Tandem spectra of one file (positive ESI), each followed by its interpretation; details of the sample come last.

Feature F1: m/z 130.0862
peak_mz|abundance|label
84.081|100|C5H10N+
84.044|53|C4H6NO+
130.086|34|precursor
103.054|14|
125.961|13|
97.008|13|
107.950|12|
89.940|10|
71.930|9|
70.065|8|C4H8N+
72.937|5|
112.076|5|C6H10NO+
56.050|5|C3H6N+
70.942|5|
Annotation?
Likely formula C6H11NO2 ([M+H]+, ion C6H12NO2+). Estimated probability 0.97. Retention time: 28 s.
Possible structures for C6H11NO2 [M+H]+ (probability): Pipecolic acid, O=C(O)C1CCCCN1, p=7%; 2-imino-3-methylpentanoic acid, CCC(C)C(=N)C(=O)O, p=6%; 2-iminohexanoic acid, CCCCC(=N)C(=O)O, p=5%; none of these, p=82%

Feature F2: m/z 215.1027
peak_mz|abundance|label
116.071|100|C5H10NO2+
198.076|76|C9H12NO4+
70.065|70|C4H8N+
72.081|45|C4H10N+
198.112|39|
84.081|31|C5H10N+
126.091|18|C7H12NO+
170.081|15|C8H12NO3+
112.112|15|C7H14N+
86.096|14|C5H12N+
100.076|14|C5H10NO+
101.060|9|C5H9O2+
98.060|7|C5H8NO+
154.086|7|C8H12NO2+
What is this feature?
Likely formula C9H14N2O4 ([M+H]+, ion C9H15N2O4+). Likely class: Carboxylic acids and derivatives. Estimated probability 0.92. Retention time: 28 s.
Possible structures for C9H14N2O4 [M+H]+ (probability): NC(=O)CCC(=O)N1CCCC1C(=O)O (in silico), p=16%; none of these, p=84%

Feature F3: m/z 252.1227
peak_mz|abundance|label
252.123|100|precursor
152.071|38|C8H10NO2+
101.060|34|C5H9O2+
84.081|32|C5H10N+
137.046|24|
206.118|22|C12H16NO2+
110.071|22|
136.062|20|
70.066|19|C4H8N+
153.102|19|
55.055|16|C4H7+
148.112|16|C10H14N+
72.081|12|C4H10N+
193.097|11|
Identity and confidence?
Composition C13H18NO4+; not identified further. Estimated probability 0.98. Retention time: 30 s.

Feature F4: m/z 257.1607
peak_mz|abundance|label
198.112|100|C10H16NO3+
257.161|86|precursor
197.128|38|C10H17N2O2+
70.065|15|C4H8N+
116.070|15|C5H10NO2+
100.076|12|C5H10NO+
160.108|10|C6H14N3O2+
239.103|8|
142.097|7|C6H12N3O+
84.081|7|C5H10N+
149.071|7|C8H9N2O+
203.081|6|
221.092|5|
What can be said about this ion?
Likely formula C11H20N4O3 ([M+H]+, ion C11H21N4O3+). Likely class: Carboxylic acids and derivatives. Estimated probability 0.96. Retention time: 30 s.
Possible structures for C11H20N4O3 [M+H]+ (probability): N=C(N)NCCCCC(=O)N1CCCC1C(=O)O (in silico), p=20%; none of these, p=80%

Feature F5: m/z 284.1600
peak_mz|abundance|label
284.159|100|precursor
238.155|81|C12H20N3O2+
110.071|54|C5H8N3+
84.081|41|C5H10N+
70.065|23|C4H8N+
72.081|15|C4H10N+
98.060|15|C5H8NO+
95.060|14|C5H7N2+
130.086|10|C6H12NO2+
82.065|9|C5H8N+
156.077|9|C6H10N3O2+
86.096|9|C5H12N+
116.071|9|C5H10NO2+
267.134|8|C13H19N2O4+
What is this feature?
Composition C13H22N3O4+; not identified further. Estimated probability 0.99. Retention time: 31 s.

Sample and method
Sample origin: Mus musculus
MS platform: Q Exactive
Study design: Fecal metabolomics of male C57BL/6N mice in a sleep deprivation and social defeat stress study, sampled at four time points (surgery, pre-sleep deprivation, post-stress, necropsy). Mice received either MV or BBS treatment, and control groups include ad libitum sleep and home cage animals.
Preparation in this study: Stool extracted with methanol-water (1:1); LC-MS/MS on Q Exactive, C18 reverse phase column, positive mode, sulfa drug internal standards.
Strain: C57BL/6N
Extract: methanol-water (1:1)
Material: stool
Treatment: BBS (control)
Time: surgery
Latitude and longitude as deposited: 42.06 N, 87.67 W
Method: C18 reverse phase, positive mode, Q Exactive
Sleep: sleep deprivation
Title: ONR Primary - Stool
Keywords: sleep, GNPS, ONR, Stool, Metabolomics
